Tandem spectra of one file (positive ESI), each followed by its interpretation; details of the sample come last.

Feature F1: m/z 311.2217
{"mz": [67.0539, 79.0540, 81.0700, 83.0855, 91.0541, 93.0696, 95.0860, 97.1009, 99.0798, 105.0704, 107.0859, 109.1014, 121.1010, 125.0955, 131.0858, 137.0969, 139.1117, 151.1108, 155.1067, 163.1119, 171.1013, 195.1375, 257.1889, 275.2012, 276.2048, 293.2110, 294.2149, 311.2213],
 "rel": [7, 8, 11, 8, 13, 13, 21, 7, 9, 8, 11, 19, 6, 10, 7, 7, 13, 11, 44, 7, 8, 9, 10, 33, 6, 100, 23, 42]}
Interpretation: The ion is C18H31O4+. Retention time: 9.4 min.
Peak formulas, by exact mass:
- 67.0539 C5H7+
- 79.0540 C6H7+
- 81.0700 C6H9+
- 83.0855 C6H11+
- 91.0541 C7H7+
- 93.0696 C7H9+
- 95.0860 C7H11+
- 97.1009 C7H13+
- 99.0798 C6H11O+
- 105.0704 C8H9+
- 107.0859 C8H11+
- 109.1014 C8H13+
- 121.1010 C9H13+
- 125.0955 C8H13O+
- 131.0858 C10H11+
- 139.1117 C9H15O+
- 151.1108 C10H15O+
- 155.1067 C9H15O2+
- 163.1119 C11H15O+
- 171.1013 C9H15O3+
- 195.1375 C12H19O2+
- 257.1889 C18H25O+ loss of 3 H2O
- 293.2110 C18H29O3+ loss of H2O
- 311.2213 C18H31O4+ precursor

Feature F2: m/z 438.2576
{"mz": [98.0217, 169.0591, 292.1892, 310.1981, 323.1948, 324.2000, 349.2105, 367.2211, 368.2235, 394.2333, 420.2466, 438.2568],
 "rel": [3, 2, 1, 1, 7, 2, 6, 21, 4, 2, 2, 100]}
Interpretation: C20H37N3NaO6+; most likely C20H37N3O6 as [M+Na]+. No structure assigned. Retention time: 9.0 min.
Peak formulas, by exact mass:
- 98.0217 C2H5NNaO2+
- 169.0591 C5H10N2NaO3+
- 310.1981 C15H29NNaO4+
- 323.1948 C15H28N2NaO4+
- 420.2466 C20H35N3NaO5+ loss of H2O
- 438.2568 C20H37N3NaO6+ precursor

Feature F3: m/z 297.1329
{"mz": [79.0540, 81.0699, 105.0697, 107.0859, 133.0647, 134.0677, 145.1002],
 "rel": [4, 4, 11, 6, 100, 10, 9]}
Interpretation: C15H21O6+; most likely C15H20O6 as [M+H]+. No structure assigned. Retention time: 9.6 min.
Peak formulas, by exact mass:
- 81.0699 C6H9+
- 105.0697 C8H9+
- 107.0859 C8H11+
- 133.0647 C9H9O+
- 145.1002 C11H13+

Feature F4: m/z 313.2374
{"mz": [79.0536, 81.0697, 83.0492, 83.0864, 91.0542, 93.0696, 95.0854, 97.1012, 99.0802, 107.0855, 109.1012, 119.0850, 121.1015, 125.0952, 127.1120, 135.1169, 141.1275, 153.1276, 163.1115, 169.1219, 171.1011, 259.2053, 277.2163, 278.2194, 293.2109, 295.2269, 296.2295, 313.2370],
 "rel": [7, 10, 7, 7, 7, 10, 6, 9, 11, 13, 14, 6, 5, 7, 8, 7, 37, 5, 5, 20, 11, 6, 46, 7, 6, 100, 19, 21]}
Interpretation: The ion is C18H33O4+. Retention time: 8.6 min.
Peak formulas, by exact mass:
- 79.0536 C6H7+
- 81.0697 C6H9+
- 83.0492 C5H7O+
- 83.0864 C6H11+
- 91.0542 C7H7+
- 93.0696 C7H9+
- 95.0854 C7H11+
- 97.1012 C7H13+
- 99.0802 C6H11O+
- 107.0855 C8H11+
- 109.1012 C8H13+
- 119.0850 C9H11+
- 121.1015 C9H13+
- 125.0952 C8H13O+
- 127.1120 C8H15O+
- 135.1169 C10H15+
- 141.1275 C9H17O+
- 153.1276 C10H17O+
- 163.1115 C11H15O+
- 169.1219 C10H17O2+
- 171.1011 C9H15O3+
- 259.2053 C18H27O+ loss of 3 H2O
- 277.2163 C18H29O2+ loss of 2 H2O
- 295.2269 C18H31O3+ loss of H2O
- 313.2370 C18H33O4+ precursor

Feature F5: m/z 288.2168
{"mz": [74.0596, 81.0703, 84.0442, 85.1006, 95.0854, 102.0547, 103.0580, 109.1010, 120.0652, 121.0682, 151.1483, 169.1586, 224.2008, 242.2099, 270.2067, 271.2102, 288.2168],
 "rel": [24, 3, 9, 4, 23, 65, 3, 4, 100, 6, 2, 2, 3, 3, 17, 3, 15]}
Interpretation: The ion is C15H30NO4+. Retention time: 9.3 min.
Peak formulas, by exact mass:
- 74.0596 C3H8NO+
- 84.0442 C4H6NO+
- 95.0854 C7H11+
- 102.0547 C4H8NO2+
- 120.0652 C4H10NO3+
- 270.2067 C15H28NO3+ loss of H2O
- 288.2168 C15H30NO4+ precursor

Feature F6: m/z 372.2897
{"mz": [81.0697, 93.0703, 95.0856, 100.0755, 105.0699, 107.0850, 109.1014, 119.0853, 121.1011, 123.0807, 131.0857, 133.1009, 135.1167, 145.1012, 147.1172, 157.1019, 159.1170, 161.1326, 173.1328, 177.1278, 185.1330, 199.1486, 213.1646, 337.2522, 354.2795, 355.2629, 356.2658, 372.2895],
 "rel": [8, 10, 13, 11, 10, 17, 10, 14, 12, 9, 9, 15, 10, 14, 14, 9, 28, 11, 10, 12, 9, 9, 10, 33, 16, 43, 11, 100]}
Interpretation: The ion is C24H38NO2+. Retention time: 8.6 min.
Peak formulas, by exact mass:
- 81.0697 C6H9+
- 93.0703 C7H9+
- 95.0856 C7H11+
- 100.0755 C5H10NO+
- 105.0699 C8H9+
- 107.0850 C8H11+
- 109.1014 C8H13+
- 119.0853 C9H11+
- 121.1011 C9H13+
- 123.0807 C8H11O+
- 131.0857 C10H11+
- 133.1009 C10H13+
- 135.1167 C10H15+
- 145.1012 C11H13+
- 147.1172 C11H15+
- 157.1019 C12H13+
- 159.1170 C12H15+
- 161.1326 C12H17+
- 173.1328 C13H17+
- 177.1278 C12H17O+
- 185.1330 C14H17+
- 199.1486 C15H19+
- 337.2522 C24H33O+ loss of H2O + NH3
- 354.2795 C24H36NO+ loss of H2O
- 355.2629 C24H35O2+ loss of NH3
- 372.2895 C24H38NO2+ precursor

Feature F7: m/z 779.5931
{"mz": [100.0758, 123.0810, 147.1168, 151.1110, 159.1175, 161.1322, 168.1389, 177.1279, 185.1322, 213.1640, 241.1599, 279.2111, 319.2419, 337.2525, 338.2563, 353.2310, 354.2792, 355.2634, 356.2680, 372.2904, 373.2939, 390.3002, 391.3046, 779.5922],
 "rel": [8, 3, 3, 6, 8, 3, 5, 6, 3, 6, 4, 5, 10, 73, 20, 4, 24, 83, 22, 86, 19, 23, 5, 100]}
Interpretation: The ion is C48H79N2O6+. This ion alone may not settle the call. Retention time: 8.6 min.
Peak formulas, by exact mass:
- 100.0758 C5H10NO+
- 151.1110 C10H15O+
- 159.1175 C12H15+
- 168.1389 C10H18NO+
- 177.1279 C12H17O+
- 213.1640 C16H21+
- 279.2111 C21H27+
- 319.2419 C24H31+
- 337.2525 C24H33O+
- 353.2310 C20H33O5+
- 354.2792 C24H36NO+
- 355.2634 C24H35O2+
- 372.2904 C24H38NO2+
- 390.3002 C24H40NO3+
- 779.5922 C48H79N2O6+ precursor

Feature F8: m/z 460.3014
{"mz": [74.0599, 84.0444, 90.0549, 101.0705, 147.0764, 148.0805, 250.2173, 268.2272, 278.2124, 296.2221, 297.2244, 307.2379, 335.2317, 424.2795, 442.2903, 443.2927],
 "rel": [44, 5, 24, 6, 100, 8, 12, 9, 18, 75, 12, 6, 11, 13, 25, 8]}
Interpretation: C22H42N3O7+; most likely C22H41N3O7 as [M+H]+. No structure assigned. Retention time: 7.2 min.
Possible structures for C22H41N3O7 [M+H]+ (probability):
- 0.21 CCCCCCCCCCC(O)CC(=O)NC(C(=O)NCC(=O)NC(C)C(=O)O)C(C)O (in silico)
- 0.79 not listed
Peak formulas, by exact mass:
- 74.0599 C3H8NO+
- 84.0444 C4H6NO+
- 90.0549 C3H8NO2+
- 101.0705 C4H9N2O+
- 147.0764 C5H11N2O3+
- 268.2272 C16H30NO2+
- 296.2221 C17H30NO3+
- 307.2379 C18H31N2O2+
- 335.2317 C19H31N2O3+
- 424.2795 C22H38N3O5+ loss of 2 H2O
- 442.2903 C22H40N3O6+ loss of H2O

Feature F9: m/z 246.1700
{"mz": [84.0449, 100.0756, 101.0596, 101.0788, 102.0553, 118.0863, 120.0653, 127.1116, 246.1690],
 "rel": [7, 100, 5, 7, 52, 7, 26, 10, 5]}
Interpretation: The ion is C12H24NO4+. Retention time: 7.6 min.
Peak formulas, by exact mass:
- 84.0449 C4H6NO+
- 100.0756 C5H10NO+
- 101.0596 C5H9O2+
- 102.0553 C4H8NO2+
- 118.0863 C5H12NO2+
- 120.0653 C4H10NO3+
- 127.1116 C8H15O+
- 246.1690 C12H24NO4+ precursor

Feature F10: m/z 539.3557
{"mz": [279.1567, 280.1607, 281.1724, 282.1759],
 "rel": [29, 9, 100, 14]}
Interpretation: The ion is C28H52NaO8+. Retention time: 7.3 min.
Peak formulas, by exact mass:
- 279.1567 C14H24NaO4+
- 281.1724 C14H26NaO4+

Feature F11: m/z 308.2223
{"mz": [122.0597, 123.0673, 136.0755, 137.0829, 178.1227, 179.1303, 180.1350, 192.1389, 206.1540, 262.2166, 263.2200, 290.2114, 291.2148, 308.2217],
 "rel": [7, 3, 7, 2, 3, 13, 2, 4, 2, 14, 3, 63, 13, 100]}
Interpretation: C18H30NO3+; most likely C18H29NO3 as [M+H]+. No structure assigned. Class: Pyridines and derivatives. Retention time: 7.0 min.
Peak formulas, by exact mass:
- 122.0597 C7H8NO+
- 136.0755 C8H10NO+
- 178.1227 C11H16NO+
- 179.1303 C11H17NO+•
- 192.1389 C12H18NO+
- 262.2166 C17H28NO+ loss of CH2O2
- 290.2114 C18H28NO2+ loss of H2O
- 308.2217 C18H30NO3+ precursor

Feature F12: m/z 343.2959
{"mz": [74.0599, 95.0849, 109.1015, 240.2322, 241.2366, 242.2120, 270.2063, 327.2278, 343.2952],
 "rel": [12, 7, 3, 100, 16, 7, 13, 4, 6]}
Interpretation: The ion is C19H39N2O3+. Class: Carboxylic acids and derivatives. Retention time: 9.0 min.
Peak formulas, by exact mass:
- 74.0599 C3H8NO+
- 95.0849 C7H11+
- 240.2322 C15H30NO+
- 242.2120 C14H28NO2+
- 270.2063 C15H28NO3+ loss of C4H11N
- 343.2952 C19H39N2O3+ precursor

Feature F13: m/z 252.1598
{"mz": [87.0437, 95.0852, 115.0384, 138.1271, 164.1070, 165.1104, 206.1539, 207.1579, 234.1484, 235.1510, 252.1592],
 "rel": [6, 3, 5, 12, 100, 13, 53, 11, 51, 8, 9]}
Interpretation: C14H22NO3+; most likely C14H21NO3 as [M+H]+. No structure assigned. Retention time: 9.1 min.
Peak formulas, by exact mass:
- 87.0437 C4H7O2+
- 115.0384 C5H7O3+
- 138.1271 C9H16N+
- 164.1070 C10H14NO+ loss of C4H8O2
- 206.1539 C13H20NO+ loss of CH2O2
- 234.1484 C14H20NO2+ loss of H2O
- 252.1592 C14H22NO3+ precursor

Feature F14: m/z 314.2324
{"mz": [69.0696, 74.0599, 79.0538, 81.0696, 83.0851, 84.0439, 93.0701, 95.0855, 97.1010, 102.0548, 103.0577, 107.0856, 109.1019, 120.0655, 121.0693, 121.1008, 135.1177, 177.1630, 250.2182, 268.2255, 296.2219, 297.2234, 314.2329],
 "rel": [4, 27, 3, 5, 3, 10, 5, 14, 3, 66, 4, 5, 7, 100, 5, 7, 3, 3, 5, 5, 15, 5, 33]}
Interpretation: The ion is C17H32NO4+. Retention time: 7.2 min.
Peak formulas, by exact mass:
- 74.0599 C3H8NO+
- 81.0696 C6H9+
- 84.0439 C4H6NO+
- 93.0701 C7H9+
- 95.0855 C7H11+
- 102.0548 C4H8NO2+
- 107.0856 C8H11+
- 109.1019 C8H13+
- 120.0655 C4H10NO3+
- 121.1008 C9H13+
- 296.2219 C17H30NO3+ loss of H2O
- 314.2329 C17H32NO4+ precursor

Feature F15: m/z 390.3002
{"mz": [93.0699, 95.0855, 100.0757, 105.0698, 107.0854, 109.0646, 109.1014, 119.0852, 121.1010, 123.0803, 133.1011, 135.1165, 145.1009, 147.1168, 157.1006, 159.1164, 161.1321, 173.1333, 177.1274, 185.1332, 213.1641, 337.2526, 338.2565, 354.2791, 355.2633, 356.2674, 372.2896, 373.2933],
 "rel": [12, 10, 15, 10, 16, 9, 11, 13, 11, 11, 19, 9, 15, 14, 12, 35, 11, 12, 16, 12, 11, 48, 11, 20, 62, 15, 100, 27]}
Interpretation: The ion is C24H40NO3+. Class: Steroids and steroid derivatives. Retention time: 8.6 min.
Peak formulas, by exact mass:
- 93.0699 C7H9+
- 95.0855 C7H11+
- 100.0757 C5H10NO+
- 105.0698 C8H9+
- 107.0854 C8H11+
- 109.0646 C7H9O+
- 109.1014 C8H13+
- 119.0852 C9H11+
- 121.1010 C9H13+
- 123.0803 C8H11O+
- 133.1011 C10H13+
- 135.1165 C10H15+
- 145.1009 C11H13+
- 147.1168 C11H15+
- 157.1006 C12H13+
- 159.1164 C12H15+
- 161.1321 C12H17+
- 177.1274 C12H17O+
- 213.1641 C16H21+
- 337.2526 C24H33O+ loss of 2 H2O + NH3
- 354.2791 C24H36NO+ loss of 2 H2O
- 355.2633 C24H35O2+ loss of H2O + NH3
- 372.2896 C24H38NO2+ loss of H2O

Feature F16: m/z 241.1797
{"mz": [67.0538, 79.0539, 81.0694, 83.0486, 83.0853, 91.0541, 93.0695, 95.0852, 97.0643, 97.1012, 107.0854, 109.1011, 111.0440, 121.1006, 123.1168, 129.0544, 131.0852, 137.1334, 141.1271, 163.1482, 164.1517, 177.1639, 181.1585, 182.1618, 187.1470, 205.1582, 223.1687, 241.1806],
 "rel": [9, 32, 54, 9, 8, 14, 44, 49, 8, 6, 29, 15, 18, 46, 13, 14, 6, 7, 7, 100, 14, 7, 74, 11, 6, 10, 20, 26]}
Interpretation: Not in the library, but it fragments like FA 12:1;O offset by +26.0157 = +C2H2. (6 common, 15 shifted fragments) So [M+H]+ of C14H24O3. The formula is firmer than the structure. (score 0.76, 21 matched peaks). Retention time: 7.3 min.
Peak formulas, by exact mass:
- 67.0538 C5H7+
- 79.0539 C6H7+
- 81.0694 C6H9+
- 83.0486 C5H7O+
- 83.0853 C6H11+
- 91.0541 C7H7+
- 93.0695 C7H9+
- 95.0852 C7H11+
- 97.0643 C6H9O+
- 97.1012 C7H13+
- 107.0854 C8H11+
- 109.1011 C8H13+
- 121.1006 C9H13+
- 123.1168 C9H15+
- 131.0852 C10H11+
- 163.1482 C12H19+ loss of C2H6O3
- 181.1585 C12H21O+ loss of C2H4O2
- 187.1470 C14H19+ loss of 3 H2O
- 205.1582 C14H21O+ loss of 2 H2O
- 223.1687 C14H23O2+ loss of H2O
- 241.1806 C14H25O3+ precursor

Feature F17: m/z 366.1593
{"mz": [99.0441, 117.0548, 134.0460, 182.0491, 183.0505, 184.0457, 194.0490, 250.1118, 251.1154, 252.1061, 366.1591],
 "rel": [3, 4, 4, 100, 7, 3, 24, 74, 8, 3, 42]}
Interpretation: C16H24N5O3S+; most likely C16H23N5O3S as [M+H]+. No structure assigned. Retention time: 7.8 min.
Possible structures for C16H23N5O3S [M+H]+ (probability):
- 0.19 CSc1nc(NCC=C(C)C)c2ncn(C3CC(O)C(CO)O3)c2n1 (in silico)
- 0.81 not listed
Peak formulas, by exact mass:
- 182.0491 C6H8N5S+
- 194.0490 C7H8N5S+
- 250.1118 C11H16N5S+
- 366.1591 C16H24N5O3S+ precursor

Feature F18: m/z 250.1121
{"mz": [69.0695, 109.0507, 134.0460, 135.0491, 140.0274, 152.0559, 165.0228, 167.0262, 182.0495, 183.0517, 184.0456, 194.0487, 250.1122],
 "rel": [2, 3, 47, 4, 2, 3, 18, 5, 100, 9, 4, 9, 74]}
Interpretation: C11H16N5S+; most likely C11H15N5S as [M+H]+. No structure assigned. Retention time: 7.2 min.
Possible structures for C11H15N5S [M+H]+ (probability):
- 0.34 N-(3-methylbut-2-enyl)-2-methylsulfanyl-7H-purin-6-amine, CSc1nc(NCC=C(C)C)c2[nH]cnc2n1
- 0.66 not listed
Peak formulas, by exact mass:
- 134.0460 C5H4N5+
- 165.0228 C6H5N4S+ loss of C5H11N
- 182.0495 C6H8N5S+ loss of C5H8
- 194.0487 C7H8N5S+ loss of C4H8
- 250.1122 C11H16N5S+ precursor

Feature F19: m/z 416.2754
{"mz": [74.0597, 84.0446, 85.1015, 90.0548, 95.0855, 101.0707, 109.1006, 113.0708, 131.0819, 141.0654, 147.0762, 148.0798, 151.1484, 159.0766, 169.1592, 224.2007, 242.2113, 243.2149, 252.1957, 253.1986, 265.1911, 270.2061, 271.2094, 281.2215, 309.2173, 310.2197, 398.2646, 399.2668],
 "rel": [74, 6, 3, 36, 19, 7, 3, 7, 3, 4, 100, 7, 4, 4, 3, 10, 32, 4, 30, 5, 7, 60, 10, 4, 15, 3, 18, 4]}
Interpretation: C20H38N3O6+; most likely C20H37N3O6 as [M+H]+. No structure assigned. Retention time: 9.0 min.
Peak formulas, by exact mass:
- 74.0597 C3H8NO+
- 84.0446 C4H6NO+
- 90.0548 C3H8NO2+
- 95.0855 C7H11+
- 101.0707 C4H9N2O+
- 113.0708 C5H9N2O+
- 141.0654 C6H9N2O2+
- 147.0762 C5H11N2O3+
- 151.1484 C11H19+
- 159.0766 C6H11N2O3+
- 224.2007 C14H26NO+
- 242.2113 C14H28NO2+
- 252.1957 C15H26NO2+
- 265.1911 C15H25N2O2+
- 270.2061 C15H28NO3+
- 309.2173 C17H29N2O3+
- 398.2646 C20H36N3O5+ loss of H2O

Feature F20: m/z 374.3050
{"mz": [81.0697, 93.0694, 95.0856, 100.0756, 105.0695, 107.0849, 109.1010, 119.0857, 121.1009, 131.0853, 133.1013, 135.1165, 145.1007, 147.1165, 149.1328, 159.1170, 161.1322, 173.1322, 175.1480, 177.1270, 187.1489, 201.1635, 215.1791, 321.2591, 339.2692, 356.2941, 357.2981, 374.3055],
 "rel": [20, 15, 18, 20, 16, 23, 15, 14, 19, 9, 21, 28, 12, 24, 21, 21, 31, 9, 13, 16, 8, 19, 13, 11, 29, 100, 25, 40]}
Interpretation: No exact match. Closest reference: ChenoDeoxyCholic acid, CC(CCC(=O)O)C1CCC2C3C(O)CC4CC(O)CCC4(C)C3CCC12C ([M+H-H2O]+ 375.2894), shifted by -0.9840 (+HN -O). (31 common, 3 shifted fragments) That gives C24H40NO2+. Likely change: O replaced by NH (such as acid to amide). The scaffold is a hypothesis. Retention time: 8.3 min.
Peak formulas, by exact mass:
- 81.0697 C6H9+
- 93.0694 C7H9+
- 95.0856 C7H11+
- 100.0756 C5H10NO+
- 105.0695 C8H9+
- 107.0849 C8H11+
- 109.1010 C8H13+
- 119.0857 C9H11+
- 121.1009 C9H13+
- 131.0853 C10H11+
- 133.1013 C10H13+
- 135.1165 C10H15+
- 145.1007 C11H13+
- 147.1165 C11H15+
- 149.1328 C11H17+
- 159.1170 C12H15+
- 161.1322 C12H17+
- 173.1322 C13H17+
- 175.1480 C13H19+
- 177.1270 C12H17O+
- 201.1635 C15H21+
- 215.1791 C16H23+
- 356.2941 C24H38NO+ loss of H2O
- 374.3055 C24H40NO2+ precursor

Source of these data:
Species: Burkholderia cenocepacia
Instrument: impact II
Sample: strain: K56-2; medium: synthetic CF sputum medium (SCFM2); method: positive mode, impact II; genotype: hmgA mutant (pyomelanin-producing)
Study: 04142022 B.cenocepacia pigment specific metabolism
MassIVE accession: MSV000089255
